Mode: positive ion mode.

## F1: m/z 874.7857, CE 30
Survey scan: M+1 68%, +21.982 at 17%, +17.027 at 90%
589.518(999) <C38H69O4+>
575.511(471)
109.101(179) <C8H13+>
95.086(166) <C7H11+>
251.840(159)
132.016(152)
322.346(140) <C22H44N+>
Assignment: The ion is C55H104NO6+. Class: Glycerolipids. Elutes at 23.0 min.

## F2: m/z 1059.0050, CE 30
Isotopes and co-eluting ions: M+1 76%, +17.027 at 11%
745.705(999) <C49H93O4+>
773.745(783)
603.535(552) <C39H71O4+>
631.567(427)
458.953(195)
249.777(187)
135.117(173) <C10H15+>
Assignment: Ion formula probably C68H132NO6+. Elutes at 22.4 min.

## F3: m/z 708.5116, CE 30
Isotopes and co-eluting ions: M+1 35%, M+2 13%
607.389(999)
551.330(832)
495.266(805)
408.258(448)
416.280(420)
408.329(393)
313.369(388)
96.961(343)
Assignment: Unknown. Elutes at 23.0 min.

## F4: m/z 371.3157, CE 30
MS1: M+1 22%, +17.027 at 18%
129.054(999) <C6H9O3+>
111.044(442) <C6H7O2+>
88.112(370)
101.060(332) <C5H9O2+>
178.037(279)
Assignment: The ion is C22H43O4+. Elutes at 22.2 min.

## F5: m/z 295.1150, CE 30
295.114(999) <C13H20NaO6+ precursor>
123.080(464) <C8H11O+>
123.041(240) <C5H8NaO2+>
114.975(224)
Assignment: The ion is C13H20NaO6+. This ion alone may not settle the call. Elutes at 27.3 min.

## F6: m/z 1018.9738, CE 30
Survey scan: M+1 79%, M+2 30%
605.551(999)
719.688(896)
717.674(862) <C47H89O4+>
591.535(832)
733.703(680)
705.671(666)
661.607(579)
731.694(544)
109.101(364) <C8H13+>
745.702(296)
689.646(208)
123.117(205) <C9H15+>
137.133(186) <C10H17+>
111.117(169) <C8H15+>
720.697(161)
691.661(155)
718.669(152) <C46H88NO4+>
633.574(151)
706.666(147)
734.708(142)
149.132(140) <C11H17+>
563.508(128)
Assignment: Level 3: TG 62:1 | C65H124O6 | [M+NH4]+. Elutes at 22.2 min.

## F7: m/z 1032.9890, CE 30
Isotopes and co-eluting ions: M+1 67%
605.550(999) <C39H73O4+>
733.708(944)
745.707(610) <C49H93O4+>
577.517(599) <C37H69O4+>
731.688(597) <C48H91O4+>
719.691(423) <C47H91O4+>
747.722(382) <C49H95O4+>
109.101(285) <C8H13+>
123.117(129) <C9H15+>
759.717(127)
884.369(123)
343.095(115)
830.170(108)
401.887(97)
Assignment: Ion C66H130NO6+, likely [M+NH4]+ of C66H126O6; structure open. Class: Glycerolipids. Elutes at 22.3 min.

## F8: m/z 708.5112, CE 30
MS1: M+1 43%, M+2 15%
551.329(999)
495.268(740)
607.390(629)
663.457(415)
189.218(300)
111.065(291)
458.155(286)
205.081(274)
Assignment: Unassigned. Elutes at 24.1 min.

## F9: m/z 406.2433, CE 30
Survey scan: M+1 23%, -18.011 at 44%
88.112(999)
97.065(520) <C6H9O+>
99.044(471) <C5H7O2+>
59.060(338)
123.080(328) <C8H11O+>
115.075(317) <C6H11O2+>
113.059(289) <C6H9O2+>
169.085(286) <C9H13O3+>
102.127(278)
101.059(266) <C5H9O2+>
95.085(180) <C7H11+>
111.080(180) <C7H11O+>
60.081(176)
109.065(169) <C7H9O+>
99.080(109) <C6H11O+>
157.086(108) <C8H13O3+>
74.097(108)
141.091(104) <C8H13O2+>
131.070(104) <C6H11O3+>
406.242(99) <C19H36NO8+ precursor>
121.101(92) <C9H13+>
153.091(91) <C9H13O2+>
137.096(89) <C9H13O+>
59.049(87) <C3H7O+>
57.034(84) <C3H5O+>
125.096(81) <C8H13O+>
109.101(81) <C8H13+>
71.049(76) <C4H7O+>
155.107(73) <C9H15O2+>
55.054(72) <C4H7+>
165.090(70) <C10H13O2+>
100.112(68)
111.044(67) <C6H7O2+>
139.111(62) <C9H15O+>
125.060(61) <C7H9O2+>
85.028(61) <C4H5O2+>
Assignment: Ion formula probably C19H36NO8+. Elutes at 26.8 min.

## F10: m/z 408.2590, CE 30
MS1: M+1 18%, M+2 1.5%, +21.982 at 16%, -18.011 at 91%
97.065(999) <C6H9O+>
99.044(750) <C5H7O2+>
113.059(482) <C6H9O2+>
101.060(429) <C5H9O2+>
123.080(365) <C8H11O+>
115.075(353) <C6H11O2+>
111.080(284) <C7H11O+>
95.086(256) <C7H11+>
57.033(241) <C3H5O+>
88.112(236)
131.070(187) <C6H11O3+>
71.049(177) <C4H7O+>
59.049(171) <C3H7O+>
157.086(153) <C8H13O3+>
85.065(133) <C5H9O+>
55.054(129) <C4H7+>
109.065(117) <C7H9O+>
99.080(110) <C6H11O+>
73.065(109) <C4H9O+>
69.070(108) <C5H9+>
141.091(106) <C8H13O2+>
139.076(105) <C8H11O2+>
408.259(105) <C19H38NO8+ precursor>
93.069(104) <C7H9+>
121.101(96) <C9H13+>
81.070(89) <C6H9+>
137.096(87) <C9H13O+>
109.101(87) <C8H13+>
155.107(85) <C9H15O2+>
125.059(81) <C7H9O2+>
169.086(81) <C9H13O3+>
95.049(80) <C6H7O+>
79.054(80) <C6H7+>
74.096(78)
83.049(76) <C5H7O+>
59.060(76)
Assignment: The ion is C19H38NO8+. Elutes at 27.0 min.

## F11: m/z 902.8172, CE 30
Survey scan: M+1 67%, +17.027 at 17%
617.551(999) <C40H73O4+>
603.533(940) <C39H71O4+>
589.527(565)
414.818(413)
722.340(356)
753.494(349)
Assignment: The ion is C57H108NO6+. Class: Glycerolipids. Elutes at 25.0 min.

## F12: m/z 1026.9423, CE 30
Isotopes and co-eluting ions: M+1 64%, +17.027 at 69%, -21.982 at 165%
613.518(999) <C40H69O4+>
731.685(537)
453.430(443) <C29H57O3+>
713.642(435) <C47H85O4+>
121.102(391) <C9H13+>
703.658(347) <C46H87O4+>
243.211(299) <C18H27+>
113.140(278)
109.101(255) <C8H13+>
824.342(249)
107.086(249) <C8H11+>
353.307(239) <C25H39N+•>
217.206(209)
438.951(208)
119.086(202) <C9H11+>
149.133(198) <C11H17+>
455.663(196)
Assignment: The ion is C66H124NO6+. Class: Glycerolipids. Elutes at 21.9 min.

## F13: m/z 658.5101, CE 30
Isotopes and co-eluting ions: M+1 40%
89.059(999) <C4H9O2+>
133.086(877) <C6H13O3+>
177.112(198) <C8H17O4+>
558.320(79)
240.981(71)
Assignment: Ion C33H72NO11+, likely [M+NH4]+ of C33H68O11; structure open. Class: Organooxygen compounds. Elutes at 22.3 min.
Possible structures for C33H68O11 [M+NH4]+ (probability): 30% C13-Alcohol-10-ethoxylate, CCCCCCCCCCCCCOCCOCCOCCOCCOCCOCCOCCOCCOCCOCCO | 4% CC(C)CCCCCCCCCCOCCOCCOCCOCCOCCOCCOCCOCCOCCOCCO | 66% something else

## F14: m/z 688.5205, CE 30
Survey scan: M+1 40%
89.060(999) <C4H9O2+>
133.086(949) <C6H13O3+>
177.113(238) <C8H17O4+>
219.197(212) <C15H25N+•>
102.101(185)
675.214(184)
259.838(183)
Assignment: The ion is C34H74NO12+. Class: Organooxygen compounds. Elutes at 23.6 min.

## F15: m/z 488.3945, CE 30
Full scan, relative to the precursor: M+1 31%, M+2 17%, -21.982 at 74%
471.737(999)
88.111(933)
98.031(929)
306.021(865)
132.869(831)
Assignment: No confident match or formula. Elutes at 25.0 min.

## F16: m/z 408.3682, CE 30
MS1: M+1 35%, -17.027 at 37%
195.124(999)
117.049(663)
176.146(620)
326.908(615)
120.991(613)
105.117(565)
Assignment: No annotation. Elutes at 24.1 min.

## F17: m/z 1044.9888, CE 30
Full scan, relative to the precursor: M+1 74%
745.706(999) <C49H93O4+>
617.550(914) <C40H73O4+>
731.691(861) <C48H91O4+>
589.517(320) <C38H69O4+>
759.722(302) <C50H95O4+>
109.101(209) <C8H13+>
121.101(125) <C9H13+>
265.253(122) <C18H33O+>
123.117(117) <C9H15+>
111.117(115) <C8H15+>
618.553(103)
732.698(91)
746.708(82)
135.117(73) <C10H15+>
149.133(73) <C11H17+>
279.269(60)
717.679(59)
339.292(54)
137.133(48) <C10H17+>
760.728(43)
247.242(39)
631.568(39)
151.149(37)
590.514(35)
163.148(35)
467.452(34)
617.421(32)
353.302(32)
773.751(27)
1039.656(26)
480.489(25)
922.272(25)
632.567(24)
729.671(24)
Assignment: Ion C67H130NO6+, likely [M+NH4]+ of C67H126O6; structure open. Class: Glycerolipids. Elutes at 22.2 min.

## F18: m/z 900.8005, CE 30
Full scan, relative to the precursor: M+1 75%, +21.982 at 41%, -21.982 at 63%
603.534(999) <C39H71O4+>
120.150(870)
106.049(823)
200.258(763)
Assignment: The ion is C57H106NO6+. Class: Glycerolipids. Elutes at 23.3 min.

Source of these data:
Organism: Caenorhabditis elegans
Mass spectrometer: Thermo Orbitrap ID-X Tribrid
Study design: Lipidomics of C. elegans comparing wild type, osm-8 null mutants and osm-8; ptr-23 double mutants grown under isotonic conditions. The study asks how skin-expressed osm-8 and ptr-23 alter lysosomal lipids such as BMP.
Run details: medium: NGM plates with OP50, 51 mM NaCl; method: positive mode lipidomics, C18; time: day 1 adult; material: whole worms (day 1 adults); genotype: wild type
Data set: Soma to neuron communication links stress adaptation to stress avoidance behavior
